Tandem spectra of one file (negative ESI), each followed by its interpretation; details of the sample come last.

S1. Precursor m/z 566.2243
strong (>30%): 523.2185 [C26H35O11- (loss of HNCO)] 361.1655 [C20H25O6-] 61.9883
medium (5-30%): 59.0138 [C2H3O2-] 165.0557 [C9H9O3-] 71.0138 [C3H3O2-] 101.0245 [C4H5O3-] 122.0375 346.1419 85.0296 [C4H5O2-] 113.0244 [C5H5O3-] 524.2213
weak (<5%): 121.0295 [C7H5O2-] 89.0246 [C3H5O3-] 179.0712 147.0446 73.0294 315.1236 343.1534 362.1653 63.9925 135.0457
Interpretation: Best ion formula, uncertain: C27H36NO12-. (p = 0.51). CE 27.5.

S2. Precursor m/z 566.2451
strong (>30%): 61.9883 59.0138 [C2H3O2-]
medium (5-30%): 399.2384 [C21H35O7- (loss of C3H5NO7)] 417.2495 [C21H37O8- (loss of C3H3NO6)] 459.2596 [C23H39O9- (loss of CHNO5)] 71.0138 [C3H3O2-]
weak (<5%): 101.0246 [C4H5O3-] 113.0246 85.0294 89.0244 73.0295 161.0455
Interpretation: Best ion formula, uncertain: C24H40NO14-. (p = 0.51). CE 27.5.

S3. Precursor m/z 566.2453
strong (>30%): 61.9883 59.0138 [C2H3O2-]
medium (5-30%): 399.2386 [C21H35O7- (loss of C3H5NO7)] 502.1623 459.2598 [C23H39O9- (loss of CHNO5)] 71.0139 [C3H3O2-]
weak (<5%): 113.0241 [C5H5O3-] 417.2484 152.0719 293.0924 101.0241 534.1905 122.0614 85.0297
Interpretation: Best ion formula, uncertain: C24H40NO14-. (p = 0.51). CE 27.5.

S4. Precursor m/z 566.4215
strong (>30%): 130.0874 [C6H12NO2-] 566.4215 [C36H56NO4- (precursor)]
medium (5-30%): 548.4117 [C36H54NO3- (loss of H2O)]
weak (<5%): 350.2336
Interpretation: Likely formula C36H57NO4 ([M-H]-, ion C36H56NO4-). (p = 0.84). CE 27.5.

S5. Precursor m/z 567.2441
strong (>30%): 405.1916 [C22H29O7- (loss of C6H10O5)] 567.2446 [C28H39O12- (precursor)] 59.0138 [C2H3O2-]
medium (5-30%): 71.0138 [C3H3O2-] 121.0295 [C7H5O2-] 101.0244 [C4H5O3-] 165.0556 [C9H9O3-] 390.1679 [C21H26O7-•] 85.0295 [C4H5O2-] 89.0244 [C3H5O3-] 113.0244 [C5H5O3-] 73.0294 [C3H5O2-] 179.0712 [C10H11O3-] 119.0349 [C4H7O4-] 375.1436 83.0139 [C4H3O2-]
weak (<5%): 147.0452 [C9H7O2-] 195.0660 [C10H11O4-] 406.1945 109.0294 345.1344 342.1461
Interpretation: Likely formula C28H40O12 ([M-H]-, ion C28H39O12-). Likely class: Lignan glycosides. (p = 0.99). CE 27.5.

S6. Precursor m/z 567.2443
strong (>30%): 567.2445 [C28H39O12- (precursor)] 405.1916 [C22H29O7- (loss of C6H10O5)] 59.0138 [C2H3O2-] 71.0138 [C3H3O2-]
medium (5-30%): 101.0244 [C4H5O3-] 195.0663 [C10H11O4-] 390.1681 [C21H26O7-•] 85.0295 [C4H5O2-] 375.1444 [C20H23O7- (loss of C8H16O5)] 89.0244 [C3H5O3-] 345.1345 [C19H21O6-] 113.0244 [C5H5O3-] 180.0427 [C9H8O4-•] 73.0295 [C3H5O2-] 83.0139 [C4H3O2-] 151.0400 [C8H7O3-] 194.0585 119.0352 [C4H7O4-] 137.0244 [C7H5O3-]
weak (<5%): 125.0245 [C6H5O3-] 181.0506 [C9H9O4-] 55.0188 [C3H3O-]
Interpretation: The ion is C28H39O12-. Likely class: Lignan glycosides. (p = 1.00). CE 27.5.

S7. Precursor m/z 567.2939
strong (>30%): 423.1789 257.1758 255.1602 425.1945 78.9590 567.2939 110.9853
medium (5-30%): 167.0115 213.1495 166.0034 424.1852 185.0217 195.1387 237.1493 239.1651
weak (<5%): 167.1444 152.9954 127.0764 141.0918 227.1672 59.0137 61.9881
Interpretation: Not annotated. CE 27.5.

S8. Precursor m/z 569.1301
strong (>30%): 365.0665 [C20H13O7-] 291.0663 [C18H11O4-]
medium (5-30%): 350.0431 [C19H10O7-•] 82.9542 261.0553 [C17H9O3-] 59.0138 [C2H3O2-] 263.0710 [C17H11O3-] 293.0810 321.0769 [C19H13O5-] 277.0507 [C17H9O4-]
weak (<5%): 366.0699 569.1323 [C28H25O13- (precursor)] 233.0603 61.9884 321.0393 245.0606 249.0555
Interpretation: Likely formula C28H26O13 ([M-H]-, ion C28H25O13-). Likely class: Lignan glycosides. (p = 0.95). CE 27.5.

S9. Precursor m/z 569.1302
strong (>30%): 365.0663 [C20H13O7-] 350.0428 [C19H10O7-•]
medium (5-30%): 569.1298 [C28H25O13- (precursor)] 277.0505 [C17H9O4-] 305.0453
weak (<5%): 249.0552 [C16H9O3-] 322.0480 366.0695 87.0451 321.0416 59.0137 306.0526 349.0354 61.9883 291.0654 351.0462 509.1087
Interpretation: Likely formula C28H26O13 ([M-H]-, ion C28H25O13-). Likely class: Lignan glycosides. (p = 0.96). CE 27.5.

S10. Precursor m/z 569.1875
strong (>30%): 167.0349 [C8H7O4-] 152.0115 [C7H4O4-•]
medium (5-30%): 191.0349 [C10H7O4-] 209.0456 [C10H9O5-] 194.0220 178.0271 59.0138 [C2H3O2-] 176.0115
weak (<5%): 193.0500 146.0377 371.1003 71.0139 177.0193 101.0247 179.0714 89.0246 153.0199 164.0480 569.1841 [C26H33O14- (precursor)]
Interpretation: Likely formula C26H34O14 ([M-H]-, ion C26H33O14-). (p = 0.99). CE 27.5.

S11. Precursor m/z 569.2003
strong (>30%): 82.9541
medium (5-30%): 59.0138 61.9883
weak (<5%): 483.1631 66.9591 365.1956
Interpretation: Unassigned. CE 27.5.

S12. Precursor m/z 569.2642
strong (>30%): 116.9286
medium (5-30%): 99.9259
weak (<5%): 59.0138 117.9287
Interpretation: No confident match or formula. CE 27.5.

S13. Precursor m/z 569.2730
strong (>30%): 569.2724 [C25H46O12P- (precursor)] 253.2173 [C16H29O2-] 78.9590 [O3P-] 152.9959 [C3H6O5P-]
medium (5-30%): 241.0117 [C6H10O8P-] 96.9697 [H2O4P-] 315.0483 [C9H16O10P-]
weak (<5%): 389.2093 [C19H34O6P- (loss of C6H12O6)] 254.2211 162.8401 531.1323 213.1728 548.3989
Interpretation: lysophosphatidylinositol; LPI 16:1; C25H47O12P; [M-H]-. CE 27.5.

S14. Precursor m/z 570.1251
strong (>30%): 59.0138 [C2H3O2-] 89.0244 [C3H5O3-] 71.0138 [C3H3O2-] 119.0350 [C4H7O4-]
medium (5-30%): 101.0244 [C4H5O3-] 113.0245 [C5H5O3-] 179.0559 [C6H11O6-] 85.0294 [C4H5O2-] 321.0765 [C19H13O5-]
weak (<5%): 143.0347 [C6H7O4-] 349.0719 [C20H13O6-] 407.0753 161.0455 [C6H9O5-] 61.9882 87.0087 95.0137 131.0348 365.0670 381.0960 307.0626
Interpretation: Ion C27H24NO13-; neutral C27H25NO13, RDBE 16; structure open. CE 27.5.

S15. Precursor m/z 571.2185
strong (>30%): 165.0557 [C9H9O3-] 150.0322 [C8H6O3-•] 179.0713 [C10H11O3-] 195.0662 [C10H11O4-] 146.0374 [C9H6O2-•] 164.0479 [C9H8O3-•] 149.0244 [C8H5O3-] 343.1184 [C19H19O6-]
medium (5-30%): 523.1978 [C29H31O9- (loss of CH4O2)] 327.1233 [C19H19O5-] 116.9286 161.0608 [C10H9O2-] 122.0374 [C7H6O2-•] 59.0137 [C2H3O2-] 391.1395 [C20H23O8- (loss of C10H12O3)] 312.1011 180.0429 71.0138 [C3H3O2-] 121.0292 [C7H5O2-]
weak (<5%): 93.0344 [C6H5O-] 101.0244 [C4H5O3-] 89.0244
Interpretation: Likely formula C30H36O11 ([M-H]-, ion C30H35O11-). (p = 0.99). CE 27.5.

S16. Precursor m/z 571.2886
strong (>30%): 571.2886 [C25H48O12P- (precursor)] 255.2328 [C16H31O2-] 78.9590 [O3P-] 152.9959 [C3H6O5P-] 241.0117 [C6H10O8P-]
medium (5-30%): 96.9696 [H2O4P-] 315.0485 [C9H16O10P-]
weak (<5%): 391.2254 [C19H36O6P- (loss of C6H12O6)] 256.2357 223.0023
Interpretation: LPI 16:0, C25H49O12P, [M-H]-; lysophosphatidylinositol by its class-specific fragments. CE 27.5.

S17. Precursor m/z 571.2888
strong (>30%): 571.2885 [C25H48O12P- (precursor)] 255.2329 [C16H31O2-] 78.9590 [O3P-] 152.9960 [C3H6O5P-]
medium (5-30%): 241.0119 [C6H10O8P-] 96.9696 [H2O4P-] 315.0491 [C9H16O10P-] 391.2247
weak (<5%): 223.0009 256.2355
Interpretation: LPI 16:0, C25H49O12P, [M-H]-; lysophosphatidylinositol by its class-specific fragments. Branching and the place of the chain on the backbone are not determined. CE 27.5.

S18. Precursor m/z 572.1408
strong (>30%): 59.0138 [C2H3O2-] 89.0244 [C3H5O3-] 71.0138 [C3H3O2-] 119.0350 [C4H7O4-] 101.0245 [C4H5O3-]
medium (5-30%): 113.0245 [C5H5O3-] 179.0560 [C6H11O6-] 143.0352 [C6H7O4-] 161.0457 [C6H9O5-] 85.0296 [C4H5O2-]
weak (<5%): 131.0350 [C5H7O4-] 87.0087 95.0140 149.0455 367.0838
Interpretation: Best ion formula, uncertain: C27H26NO13-. (p = 0.84). CE 27.5.

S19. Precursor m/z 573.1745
strong (>30%): 59.0138 [C2H3O2-] 89.0245 [C3H5O3-] 71.0138 [C3H3O2-] 179.0561 [C6H11O6-]
medium (5-30%): 113.0246 [C5H5O3-] 119.0351 [C4H7O4-] 101.0242 [C4H5O3-] 327.1235 [C19H19O5-] 161.0458 [C6H9O5-] 573.1818 [C26H34ClO12- (precursor)] 85.0293 [C4H5O2-] 69.0457 116.9289 61.9883 439.2325 357.1339 [C20H21O6-] 165.0555 [C9H9O3-] 143.0348 [C6H7O4-] 343.1179 [C13H24ClO8-] 297.1127 [C18H17O4-] 295.1914 [C17H27O4-] 96.9602
Interpretation: Likely formula C26H34O12 ([M+Cl]-, ion C26H34ClO12-). (p = 0.95). CE 27.5.

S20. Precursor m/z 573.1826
strong (>30%): 69.0346 [C4H5O-] 387.1659 [C18H27O9- (loss of C7H6O6)] 185.0091 [C7H5O6-]
medium (5-30%): 99.0088 [C4H3O3-] 59.0138 [C2H3O2-] 97.0296 [C5H5O2-] 573.1819 [C25H33O15- (precursor)] 89.0243 [C3H5O3-] 141.0195 [C6H5O4-] 71.0139 [C3H3O2-] 101.0244 [C4H5O3-]
weak (<5%): 113.0244 [C5H5O3-] 537.1981 55.0188 [C3H3O-] 207.1023 79.0190 119.0350 388.1684 95.0143 163.1129
Interpretation: Best ion formula, uncertain: C25H33O15-. (p = 0.83). CE 27.5.

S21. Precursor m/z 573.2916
strong (>30%): 439.2336 [C23H35O8- (loss of C5H10O4)] 59.0138 [C2H3O2-] 71.0138 [C3H3O2-]
medium (5-30%): 101.0245 [C4H5O3-] 277.1803 [C17H25O3-] 73.0295 [C3H5O2-] 89.0245 [C3H5O3-] 113.0245 [C5H5O3-] 85.0296 [C4H5O2-] 83.0502 [C5H7O-] 259.1701 [C17H23O2-] 161.0452 [C6H9O5-] 87.0086 [C3H3O3-] 119.0349 [C4H7O4-] 179.0564 [C6H11O6-] 57.0343 [C3H5O-] 83.0138 [C4H3O2-] 99.0088 [C4H3O3-]
weak (<5%): 95.0141 [C5H3O2-] 159.0300 [C6H7O5-] 93.0349 [C6H5O-] 129.0194 [C5H5O4-]
Interpretation: The ion is C28H45O12-. (p = 0.98). CE 27.5.

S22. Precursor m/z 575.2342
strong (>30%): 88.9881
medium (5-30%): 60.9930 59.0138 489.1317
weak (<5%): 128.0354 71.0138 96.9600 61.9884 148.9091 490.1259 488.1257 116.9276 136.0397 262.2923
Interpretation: No confident match or formula. CE 27.5.

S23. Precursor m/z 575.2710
strong (>30%): 59.0138 [C2H3O2-] 163.0612 [C6H11O5-] 101.0244 [C4H5O3-] 73.0294 [C3H5O2-]
medium (5-30%): 89.0244 [C3H5O3-] 71.0138 [C3H3O2-] 103.0401 [C4H7O3-] 205.0714 [C8H13O6-] 85.0294 [C4H5O2-] 143.0348 [C6H7O4-] 119.0350 [C4H7O4-] 115.0403 [C5H7O3-] 383.0768 87.0087 [C3H3O3-] 131.0352 [C5H7O4-] 173.0452 [C7H9O5-] 145.0506 [C6H9O4-] 69.0839
weak (<5%): 191.0557 [C7H11O6-] 265.0921 61.9882 93.0345
Interpretation: The ion is C27H43O13-. (p = 0.93). CE 27.5.

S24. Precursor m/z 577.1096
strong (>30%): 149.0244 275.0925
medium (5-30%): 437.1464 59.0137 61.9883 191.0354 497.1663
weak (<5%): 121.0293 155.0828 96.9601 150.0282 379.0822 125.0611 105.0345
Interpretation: No confident match or formula. CE 27.5.

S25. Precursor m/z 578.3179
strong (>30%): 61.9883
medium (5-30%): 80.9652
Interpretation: Unassigned. CE 27.5.

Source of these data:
Organism listed for the study: Rostellularia procumbens
Mass spectrometer: Q Exactive
Data set: Reference metabolome of Rostellularia procumbens, several tissues, redundant spectra removed
